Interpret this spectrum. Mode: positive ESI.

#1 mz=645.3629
50.9747 <5>
51.0419 <4>
57.0232 <5>
95.0858 <7> <C7H11+>
107.0859 <19> <C8H11+>
119.0855 <27> <C9H11+>
135.1167 <26> <C10H15+>
147.1172 <6> <C11H15+>
149.1316 <8>
161.1324 <16> <C12H17+>
173.1319 <7> <C13H17+>
185.1304 <5>
205.1216 <13> <C13H17O2+>
213.1634 <6> <C16H21+>
223.1330 <6> <C13H19O3+>
227.1788 <14> <C17H23+>
229.1949 <8> <C17H25+>
245.1887 <7>
253.1936 <16>
269.1896 <12> <C19H25O+>
304.3306 <5>
315.1933 <26>
317.2097 <22>
329.2112 <26> <C21H29O3+>
405.3158 <14> <C29H41O+>
423.3253 <7> <C29H43O2+>
424.1919 <6>
433.3071 <15>
451.3196 <100> <C30H43O3+>
469.3307 <11> <C30H45O4+>
483.3091 <11> <C30H43O5+>
539.4076 <7>
645.3610 <12> <C36H53O10+ precursor>
Result: The ion is C36H53O10+. Eluted at 4.5 min.
Candidates for C36H52O10 [M+H]+, with the chance of each: CC1(C(=O)O)CC(=O)C2(C)CCC3(C)C(=C2C1)C=CC1C2(C)CCC(OC4OC(C(=O)O)C(O)C(O)C4O)C(C)(C)C2CCC13C: 23% | CC1(C(=O)O)CCC2(C)CCC3(C)C(=CC(=O)C4C5(C)C=CC(OC6OC(C(=O)O)C(O)C(O)C6O)C(C)(C)C5CCC43C)C2C1 (in silico): 3% | other: 74%

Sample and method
Source: Pereskia grandifolia
MS platform: Orbitrap Fusion
Study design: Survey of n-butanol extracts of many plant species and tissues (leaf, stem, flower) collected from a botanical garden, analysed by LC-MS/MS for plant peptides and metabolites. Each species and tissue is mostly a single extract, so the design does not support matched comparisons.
Setting: botanical garden, adult live plants
Material: stem
Data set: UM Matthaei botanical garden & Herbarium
Keywords: Plant peptides
